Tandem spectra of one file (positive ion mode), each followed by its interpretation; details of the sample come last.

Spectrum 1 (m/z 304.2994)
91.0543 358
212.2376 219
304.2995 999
[M]+ of C21H38N: Benzododecinium, CCCCCCCCCCCC[N+](C)(C)Cc1ccccc1, or an isomer much like it. Likely class: Benzene and substituted derivatives. RT = 608 s.
Ranked candidates for C21H38N [M]+: Benzododecinium, CCCCCCCCCCCC[N+](C)(C)Cc1ccccc1 0.97 | something else 0.03
Assigned peaks: 304.2995 precursor | 212.2376 C14H30N+ loss of C7H8 | 91.0543 C7H7+

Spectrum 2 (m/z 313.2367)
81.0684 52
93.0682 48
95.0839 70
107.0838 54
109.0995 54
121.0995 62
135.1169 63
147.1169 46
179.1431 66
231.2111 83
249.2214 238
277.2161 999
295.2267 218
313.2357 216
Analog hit: FA 18:2;O3 | [M+H-H2O]+ | delta +2.0157 | +H2. Ion formula C18H33O4+. The link is tentative. RT = 608 s.
Assigned peaks: 313.2357 precursor | 295.2267 C18H31O3+ loss of H2O | 277.2161 C18H29O2+ loss of 2 H2O | 231.2111 C17H27+ loss of CH6O4 | 179.1431 C12H19O+ | 147.1169 C11H15+ | 135.1169 C10H15+

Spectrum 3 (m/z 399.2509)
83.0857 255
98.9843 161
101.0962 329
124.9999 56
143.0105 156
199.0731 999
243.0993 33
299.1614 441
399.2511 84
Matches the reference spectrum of Tri(butoxyethyl)phosphate. Formula C18H39O7P, ion [M+H]+, structure CCCCOCCOP(=O)(OCCOCCCC)OCCOCCCC. (Organic acids and derivatives / Organic phosphoric acids and derivatives). RT = 624 s.
Assigned peaks: 399.2511 precursor | 299.1614 C12H28O6P+ (piece *OP(=O)(OCCOCCCC)OCCOCCCC) | 243.0993 C8H20O6P+ | 199.0731 C6H16O5P+ | 143.0105 C2H8O5P+ | 124.9999 C2H6O4P+ | 101.0962 C6H13O+ (piece *CCOCCCC) | 98.9843 H4O4P+ | 83.0857 C6H11+

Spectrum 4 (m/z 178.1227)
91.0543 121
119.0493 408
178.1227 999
Composition C11H16NO+; not identified further. RT = 631 s.
Ranked candidates for C11H16NO [M]+: trimethyl(phenacyl)azanium, C[N+](C)(C)CC(=O)c1ccccc1 0.15 | (2-formylphenyl)methyl-trimethylazanium, C[N+](C)(C)Cc1ccccc1C=O 0.05 | something else 0.80
Assigned peaks: 178.1227 precursor | 119.0493 C8H7O+ loss of C3H9N | 91.0543 C7H7+ loss of C4H9NO

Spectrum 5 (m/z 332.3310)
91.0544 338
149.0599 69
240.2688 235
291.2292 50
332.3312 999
Composition C23H42N+; not identified further. Likely class: Benzene and substituted derivatives. RT = 631 s.
Assigned peaks: 332.3312 precursor | 240.2688 C16H34N+ loss of C7H8 | 91.0544 C7H7+

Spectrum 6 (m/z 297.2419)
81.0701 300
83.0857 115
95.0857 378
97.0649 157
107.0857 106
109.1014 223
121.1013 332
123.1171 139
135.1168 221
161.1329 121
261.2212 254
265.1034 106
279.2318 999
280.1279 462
Composition C18H33O3+; not identified further. RT = 632 s.
Assigned peaks: 279.2318 C18H31O2+ loss of H2O | 261.2212 C18H29O+ loss of 2 H2O | 161.1329 C12H17+ | 135.1168 C10H15+ | 123.1171 C9H15+ | 121.1013 C9H13+ | 109.1014 C8H13+ | 107.0857 C8H11+ | 97.0649 C6H9O+ | 95.0857 C7H11+ | 83.0857 C6H11+ | 81.0701 C6H9+

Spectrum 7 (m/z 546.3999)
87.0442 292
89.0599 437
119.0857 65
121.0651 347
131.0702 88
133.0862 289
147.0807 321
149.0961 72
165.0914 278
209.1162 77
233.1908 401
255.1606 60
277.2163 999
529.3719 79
C29H56NO8+; most likely C29H52O8 as [M+NH4]+. No structure assigned. RT = 633 s.
Assigned peaks: 529.3719 C29H53O8+ loss of NH3 | 277.2163 C18H29O2+ | 255.1606 C14H23O4+ | 233.1908 C16H25O+ | 165.0914 C10H13O2+ | 149.0961 C10H13O+ | 147.0807 C10H11O+ | 131.0702 C6H11O3+ | 121.0651 C8H9O+ | 119.0857 C9H11+ | 87.0442 C4H7O2+

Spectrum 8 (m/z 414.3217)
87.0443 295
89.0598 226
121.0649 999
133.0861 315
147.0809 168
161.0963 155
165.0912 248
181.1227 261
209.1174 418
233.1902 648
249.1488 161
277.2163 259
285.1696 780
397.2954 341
C23H44NO5+; most likely C23H40O5 as [M+NH4]+. No structure assigned. Likely class: Benzene and substituted derivatives. RT = 635 s.
Assigned peaks: 397.2954 C23H41O5+ loss of NH3 | 285.1696 C15H25O5+ | 209.1174 C12H17O3+ | 181.1227 C11H17O2+ | 165.0912 C10H13O2+ | 161.0963 C11H13O+ | 147.0809 C10H11O+ | 121.0649 C8H9O+ | 87.0443 C4H7O2+

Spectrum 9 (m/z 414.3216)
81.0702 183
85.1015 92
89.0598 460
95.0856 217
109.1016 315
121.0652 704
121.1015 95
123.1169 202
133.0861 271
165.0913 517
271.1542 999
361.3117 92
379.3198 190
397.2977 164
Composition C23H44NO5+; not identified further. RT = 647 s.
Assigned peaks: 271.1542 C14H23O5+ | 165.0913 C10H13O2+ | 123.1169 C9H15+ | 121.1015 C9H13+ | 121.0652 C8H9O+ | 109.1016 C8H13+ | 95.0856 C7H11+ | 85.1015 C6H13+ | 81.0702 C6H9+

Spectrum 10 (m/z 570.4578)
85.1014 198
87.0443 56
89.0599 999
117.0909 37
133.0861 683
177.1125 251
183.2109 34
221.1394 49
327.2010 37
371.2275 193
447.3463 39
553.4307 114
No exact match. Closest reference: Polidocanol, CCCCCCCCCCCCOCCOCCOCCOCCOCCOCCOCCOCCOCCO ([M+NH4]+ 600.4681), shifted by -30.0106 (-CH2O). So [M+NH4]+ of C29H60O9. The scaffold is a hypothesis. RT = 657 s.
Assigned peaks: 553.4307 C29H61O9+ loss of NH3 | 371.2275 C16H35O9+ | 327.2010 C14H31O8+ | 221.1394 C10H21O5+ | 183.2109 C13H27+ | 177.1125 C8H17O4+ | 133.0861 C6H13O3+ | 117.0909 C6H13O2+ | 89.0599 C4H9O2+ | 87.0443 C4H7O2+ | 85.1014 C6H13+

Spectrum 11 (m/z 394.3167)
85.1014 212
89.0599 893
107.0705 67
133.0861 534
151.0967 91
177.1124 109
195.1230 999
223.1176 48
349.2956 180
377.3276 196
C20H44NO6+; most likely C20H40O6 as [M+NH4]+. No structure assigned. Likely class: Carboxylic acids and derivatives. RT = 658 s.
Ranked candidates for C20H40O6 [M+NH4]+: CCCCCCCCCCCOCCOCCOCCOCCOC=O (in silico) 0.11 | CCCCCCCCC=COCCOCCOCCOCCOCCO (in silico) 0.03 | something else 0.86
Assigned peaks: 349.2956 C19H41O5+ loss of CH3NO | 223.1176 C9H19O6+ | 195.1230 C8H19O5+ | 177.1124 C8H17O4+ | 151.0967 C6H15O4+ | 133.0861 C6H13O3+ | 107.0705 C4H11O3+ | 89.0599 C4H9O2+ | 85.1014 C6H13+

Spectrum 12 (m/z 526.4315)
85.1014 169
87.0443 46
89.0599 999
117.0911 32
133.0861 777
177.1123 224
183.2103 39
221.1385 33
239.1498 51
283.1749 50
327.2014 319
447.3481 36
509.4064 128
C27H60NO8+; most likely C27H56O8 as [M+NH4]+. No structure assigned. Likely class: Organooxygen compounds. RT = 658 s.
Ranked candidates for C27H56O8 [M+NH4]+: CCCCCCCCCCCCCOCCOCCOCCOCCOCCOCCOCCO 0.19 | CCCCCCCCCCCC(C)OCCOCCOCCOCCOCCOCCOCCO (in silico) 0.10 | something else 0.71
Assigned peaks: 509.4064 C27H57O8+ loss of NH3 | 327.2014 C14H31O8+ | 283.1749 C12H27O7+ | 239.1498 C10H23O6+ | 87.0443 C4H7O2+ | 85.1014 C6H13+

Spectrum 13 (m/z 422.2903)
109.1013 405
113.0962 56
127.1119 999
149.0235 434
Tentative composition C24H40NO5+. RT = 661 s.
Assigned peaks: 149.0235 C8H5O3+ | 127.1119 C8H15O+ | 113.0962 C7H13O+ | 109.1013 C8H13+

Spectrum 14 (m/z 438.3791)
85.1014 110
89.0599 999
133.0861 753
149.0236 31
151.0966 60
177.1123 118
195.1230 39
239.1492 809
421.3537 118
C23H52NO6+; most likely C23H48O6 as [M+NH4]+. No structure assigned. Likely class: Organooxygen compounds. RT = 661 s.
Ranked candidates for C23H48O6 [M+NH4]+: 2-[2-[2-[2-(2-tridecoxyethoxy)ethoxy]ethoxy]ethoxy]ethanol, CCCCCCCCCCCCCOCCOCCOCCOCCOCCO 0.22 | CCCCCCCCCCCC(C)OCCOCCOCCOCCOCCO (in silico) 0.05 | something else 0.73
Assigned peaks: 421.3537 C23H49O6+ loss of NH3 | 239.1492 C10H23O6+ | 151.0966 C6H15O4+ | 85.1014 C6H13+

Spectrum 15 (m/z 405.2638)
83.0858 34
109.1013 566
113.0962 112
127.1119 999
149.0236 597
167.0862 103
C24H37O5+; most likely C24H36O5 as [M+H]+. No structure assigned. Likely class: Benzene and substituted derivatives. RT = 662 s.
Assigned peaks: 167.0862 C13H11+ | 149.0236 C8H5O3+ | 127.1119 C8H15O+ | 113.0962 C7H13O+ | 109.1013 C8H13+

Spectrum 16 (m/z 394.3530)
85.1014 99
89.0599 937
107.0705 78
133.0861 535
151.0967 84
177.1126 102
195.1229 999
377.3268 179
C21H48NO5+; most likely C21H44O5 as [M+NH4]+. No structure assigned. Likely class: Organooxygen compounds. RT = 663 s.
Ranked candidates for C21H44O5 [M+NH4]+: 2-[2-[2-(2-tridecoxyethoxy)ethoxy]ethoxy]ethanol, CCCCCCCCCCCCCOCCOCCOCCOCCO 0.13 | 2-[2-[2-(2-tridecan-7-yloxyethoxy)ethoxy]ethoxy]ethanol, CCCCCCC(CCCCCC)OCCOCCOCCOCCO 0.06 | CCCCCCCCCCCC(C)OCCOCCOCCOCCO (in silico) 0.04 | something else 0.77
Assigned peaks: 377.3268 C21H45O5+ loss of NH3 | 195.1229 C8H19O5+ | 151.0967 C6H15O4+ | 107.0705 C4H11O3+ | 85.1014 C6H13+

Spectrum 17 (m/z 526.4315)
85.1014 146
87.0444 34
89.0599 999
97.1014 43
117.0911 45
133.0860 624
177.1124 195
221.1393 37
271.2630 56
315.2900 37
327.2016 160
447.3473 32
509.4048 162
C27H60NO8+; most likely C27H56O8 as [M+NH4]+. No structure assigned. Likely class: Organooxygen compounds. RT = 665 s.
Ranked candidates for C27H56O8 [M+NH4]+: CCCCCCCCCCCCCOCCOCCOCCOCCOCCOCCOCCO 0.19 | CCCCCCCCCCCC(C)OCCOCCOCCOCCOCCOCCOCCO (in silico) 0.10 | something else 0.71
Assigned peaks: 509.4048 C27H57O8+ loss of NH3 | 327.2016 C14H31O8+ | 271.2630 C17H35O2+ | 117.0911 C6H13O2+ | 97.1014 C7H13+ | 85.1014 C6H13+

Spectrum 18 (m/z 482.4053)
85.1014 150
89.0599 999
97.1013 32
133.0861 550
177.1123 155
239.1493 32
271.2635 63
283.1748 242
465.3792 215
C25H56NO7+; most likely C25H52O7 as [M+NH4]+. No structure assigned. Likely class: Organooxygen compounds. RT = 666 s.
Ranked candidates for C25H52O7 [M+NH4]+: CCCCCCCCCCCCCOCCOCCOCCOCCOCCOCCO 0.30 | CC(C)CCCCCCCCCCOCCOCCOCCOCCOCCOCCO 0.09 | something else 0.61
Assigned peaks: 465.3792 C25H53O7+ loss of NH3 | 283.1748 C12H27O7+ | 85.1014 C6H13+

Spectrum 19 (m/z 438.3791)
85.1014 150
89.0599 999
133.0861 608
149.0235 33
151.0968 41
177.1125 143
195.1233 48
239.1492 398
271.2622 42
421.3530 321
C23H52NO6+; most likely C23H48O6 as [M+NH4]+. No structure assigned. Likely class: Organooxygen compounds. RT = 668 s.
Ranked candidates for C23H48O6 [M+NH4]+: 2-[2-[2-[2-(2-tridecoxyethoxy)ethoxy]ethoxy]ethoxy]ethanol, CCCCCCCCCCCCCOCCOCCOCCOCCOCCO 0.30 | something else 0.70
Assigned peaks: 421.3530 C23H49O6+ loss of NH3 | 239.1492 C10H23O6+ | 195.1233 C8H19O5+ | 151.0968 C6H15O4+ | 85.1014 C6H13+

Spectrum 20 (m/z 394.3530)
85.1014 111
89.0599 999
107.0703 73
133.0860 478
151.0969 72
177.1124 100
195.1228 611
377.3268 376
C21H48NO5+; most likely C21H44O5 as [M+NH4]+. No structure assigned. Likely class: Organooxygen compounds. RT = 669 s.
Ranked candidates for C21H44O5 [M+NH4]+: 2-[2-[2-(2-tridecoxyethoxy)ethoxy]ethoxy]ethanol, CCCCCCCCCCCCCOCCOCCOCCOCCO 0.13 | 2-[2-[2-(2-tridecan-7-yloxyethoxy)ethoxy]ethoxy]ethanol, CCCCCCC(CCCCCC)OCCOCCOCCOCCO 0.06 | CCCCCCCCCCCC(C)OCCOCCOCCOCCO (in silico) 0.04 | something else 0.77
Assigned peaks: 377.3268 C21H45O5+ loss of NH3 | 195.1228 C8H19O5+ | 151.0969 C6H15O4+ | 107.0703 C4H11O3+ | 85.1014 C6H13+

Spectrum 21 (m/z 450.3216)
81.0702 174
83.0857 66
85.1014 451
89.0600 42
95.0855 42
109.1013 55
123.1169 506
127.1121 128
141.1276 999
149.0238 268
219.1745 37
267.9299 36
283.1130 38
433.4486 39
Composition C26H44NO5+; not identified further. Likely class: Benzene and substituted derivatives. RT = 670 s.
Assigned peaks: 149.0238 C8H5O3+ | 141.1276 C9H17O+ | 127.1121 C8H15O+ | 123.1169 C9H15+ | 109.1013 C8H13+ | 95.0855 C7H11+ | 85.1014 C6H13+ | 83.0857 C6H11+ | 81.0702 C6H9+

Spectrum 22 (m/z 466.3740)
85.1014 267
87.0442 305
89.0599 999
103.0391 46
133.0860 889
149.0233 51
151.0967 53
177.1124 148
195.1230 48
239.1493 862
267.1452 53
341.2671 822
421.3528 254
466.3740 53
C24H52NO7+; most likely C24H48O7 as [M+NH4]+. No structure assigned. Likely class: Carboxylic acids and derivatives. RT = 671 s.
Assigned peaks: 466.3740 precursor | 421.3528 C23H49O6+ loss of CH3NO | 267.1452 C11H23O7+ | 239.1493 C10H23O6+ | 195.1230 C8H19O5+ | 151.0967 C6H15O4+ | 103.0391 C4H7O3+ | 87.0442 C4H7O2+ | 85.1014 C6H13+

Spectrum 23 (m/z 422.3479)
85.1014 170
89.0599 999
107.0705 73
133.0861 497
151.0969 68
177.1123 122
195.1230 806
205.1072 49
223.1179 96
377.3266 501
C22H48NO6+; most likely C22H44O6 as [M+NH4]+. No structure assigned. Likely class: Carboxylic acids and derivatives. RT = 679 s.
Ranked candidates for C22H44O6 [M+NH4]+: CCCCCCCCCCCCCOCCOCCOCCOCCOC=O (in silico) 0.12 | something else 0.88
Assigned peaks: 377.3266 C21H45O5+ loss of CH3NO | 223.1179 C9H19O6+ | 205.1072 C9H17O5+ | 195.1230 C8H19O5+ | 151.0969 C6H15O4+ | 107.0705 C4H11O3+ | 85.1014 C6H13+

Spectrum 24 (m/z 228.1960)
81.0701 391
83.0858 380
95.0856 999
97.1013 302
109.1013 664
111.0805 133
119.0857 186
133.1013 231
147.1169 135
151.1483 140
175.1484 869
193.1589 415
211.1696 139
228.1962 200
Composition C13H26NO2+; not identified further. Likely class: Fatty Acyls. RT = 681 s.
Assigned peaks: 228.1962 precursor | 211.1696 C13H23O2+ loss of NH3 | 193.1589 C13H21O+ loss of H2O + NH3 | 175.1484 C13H19+ loss of 2 H2O + NH3 | 151.1483 C11H19+ loss of C2H7NO2 | 147.1169 C11H15+ loss of C2H11NO2 | 133.1013 C10H13+ loss of C3H13NO2 | 119.0857 C9H11+ | 111.0805 C7H11O+ | 109.1013 C8H13+ | 97.1013 C7H13+ | 95.0856 C7H11+ | 83.0858 C6H11+ | 81.0701 C6H9+

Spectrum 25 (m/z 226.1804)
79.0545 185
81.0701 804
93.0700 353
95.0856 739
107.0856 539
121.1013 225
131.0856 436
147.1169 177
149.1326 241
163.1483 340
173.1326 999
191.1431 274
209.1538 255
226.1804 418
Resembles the [M+H-H2O]+ spectrum of Brassylic acid (O=C(O)CCCCCCCCCCCC(=O)O, m/z 227.1642); the precursor differs by +HN -O. That gives C13H24NO2+. Likely change: O replaced by NH (such as acid to amide). The link is tentative. RT = 681 s.
Assigned peaks: 226.1804 precursor | 209.1538 C13H21O2+ loss of NH3 | 191.1431 C13H19O+ loss of H2O + NH3 | 173.1326 C13H17+ loss of 2 H2O + NH3 | 163.1483 C12H19+ loss of CH5NO2 | 149.1326 C11H17+ loss of C2H7NO2 | 147.1169 C11H15+ loss of C2H9NO2 | 131.0856 C10H11+ loss of C3H13NO2 | 121.1013 C9H13+ | 107.0856 C8H11+ | 95.0856 C7H11+ | 93.0700 C7H9+ | 81.0701 C6H9+ | 79.0545 C6H7+

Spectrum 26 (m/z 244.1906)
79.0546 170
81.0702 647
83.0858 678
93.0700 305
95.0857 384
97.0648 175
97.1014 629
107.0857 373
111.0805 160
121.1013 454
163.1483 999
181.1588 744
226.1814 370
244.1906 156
Composition C13H26NO3+; not identified further. RT = 683 s.
Assigned peaks: 244.1906 precursor | 226.1814 C13H24NO2+ loss of H2O | 181.1588 C12H21O+ loss of CH5NO2 | 163.1483 C12H19+ loss of CH7NO3 | 121.1013 C9H13+ | 111.0805 C7H11O+ | 107.0857 C8H11+ | 97.1014 C7H13+ | 97.0648 C6H9O+ | 95.0857 C7H11+ | 93.0700 C7H9+ | 83.0858 C6H11+ | 81.0702 C6H9+ | 79.0546 C6H7+

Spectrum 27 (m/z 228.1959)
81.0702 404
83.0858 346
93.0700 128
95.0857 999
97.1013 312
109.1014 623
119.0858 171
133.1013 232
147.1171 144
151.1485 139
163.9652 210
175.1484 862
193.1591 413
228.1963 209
Composition C13H26NO2+; not identified further. Likely class: Fatty Acyls. RT = 687 s.
Assigned peaks: 228.1963 precursor | 193.1591 C13H21O+ loss of H2O + NH3 | 175.1484 C13H19+ loss of 2 H2O + NH3 | 151.1485 C11H19+ loss of C2H7NO2 | 147.1171 C11H15+ loss of C2H11NO2 | 133.1013 C10H13+ loss of C3H13NO2 | 119.0858 C9H11+ | 109.1014 C8H13+ | 97.1013 C7H13+ | 95.0857 C7H11+ | 93.0700 C7H9+ | 83.0858 C6H11+ | 81.0702 C6H9+

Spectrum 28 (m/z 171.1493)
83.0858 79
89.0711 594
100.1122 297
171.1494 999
C9H19N2O+; most likely C9H18N2O as [M+H]+. No structure assigned. RT = 702 s.
Ranked candidates for C9H18N2O [M+H]+: 1-Cyclohexyl-3-ethylurea, CCNC(=O)NC1CCCCC1 0.24 | 2-amino-N-cyclohexylpropanamide, CC(N)C(=O)NC1CCCCC1 0.07 | something else 0.69
Assigned peaks: 171.1494 precursor | 100.1122 C6H14N+ loss of C3H5NO | 89.0711 C3H9N2O+ loss of C6H10 | 83.0858 C6H11+ loss of C3H8N2O

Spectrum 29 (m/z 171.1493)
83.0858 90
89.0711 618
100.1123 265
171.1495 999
C9H19N2O+; most likely C9H18N2O as [M+H]+. No structure assigned. RT = 708 s.
Ranked candidates for C9H18N2O [M+H]+: 1-Cyclohexyl-3-ethylurea, CCNC(=O)NC1CCCCC1 0.24 | 2-amino-N-cyclohexylpropanamide, CC(N)C(=O)NC1CCCCC1 0.07 | something else 0.69
Assigned peaks: 171.1495 precursor | 100.1123 C6H14N+ loss of C3H5NO | 89.0711 C3H9N2O+ loss of C6H10 | 83.0858 C6H11+ loss of C3H8N2O

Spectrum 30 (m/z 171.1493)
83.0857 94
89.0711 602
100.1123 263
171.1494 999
C9H19N2O+; most likely C9H18N2O as [M+H]+. No structure assigned. RT = 713 s.
Ranked candidates for C9H18N2O [M+H]+: 1-Cyclohexyl-3-ethylurea, CCNC(=O)NC1CCCCC1 0.24 | 2-amino-N-cyclohexylpropanamide, CC(N)C(=O)NC1CCCCC1 0.07 | something else 0.69
Assigned peaks: 171.1494 precursor | 100.1123 C6H14N+ loss of C3H5NO | 89.0711 C3H9N2O+ loss of C6H10 | 83.0857 C6H11+ loss of C3H8N2O

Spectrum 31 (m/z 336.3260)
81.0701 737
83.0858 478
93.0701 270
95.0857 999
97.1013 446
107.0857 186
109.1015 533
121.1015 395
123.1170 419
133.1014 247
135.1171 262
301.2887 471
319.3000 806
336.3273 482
Composition C22H42NO+; not identified further. RT = 717 s.
Assigned peaks: 336.3273 precursor | 319.3000 C22H39O+ loss of NH3 | 301.2887 C22H37+ loss of H2O + NH3 | 135.1171 C10H15+ | 133.1014 C10H13+ | 123.1170 C9H15+ | 121.1015 C9H13+ | 109.1015 C8H13+ | 107.0857 C8H11+ | 97.1013 C7H13+ | 95.0857 C7H11+ | 93.0701 C7H9+ | 83.0858 C6H11+ | 81.0701 C6H9+

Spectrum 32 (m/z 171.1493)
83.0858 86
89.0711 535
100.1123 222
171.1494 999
C9H19N2O+; most likely C9H18N2O as [M+H]+. No structure assigned. RT = 719 s.
Ranked candidates for C9H18N2O [M+H]+: 1-Cyclohexyl-3-ethylurea, CCNC(=O)NC1CCCCC1 0.24 | 2-amino-N-cyclohexylpropanamide, CC(N)C(=O)NC1CCCCC1 0.07 | something else 0.69
Assigned peaks: 171.1494 precursor | 100.1123 C6H14N+ loss of C3H5NO | 89.0711 C3H9N2O+ loss of C6H10 | 83.0858 C6H11+ loss of C3H8N2O

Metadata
Source given for the study: environmental samples
Instrument: Q-Exactive
Preparation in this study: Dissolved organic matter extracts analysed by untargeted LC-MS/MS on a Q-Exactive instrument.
Study design: Non-targeted LC-MS/MS of dissolved organic matter extracts from seawater at a pier. Runs appear to cover different sample volumes or extraction amounts (100, 500, 1000, 1L1g) with five replicates each plus blanks.
Run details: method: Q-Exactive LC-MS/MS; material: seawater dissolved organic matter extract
Study: DOM Scripps Pier - 02162016
Repository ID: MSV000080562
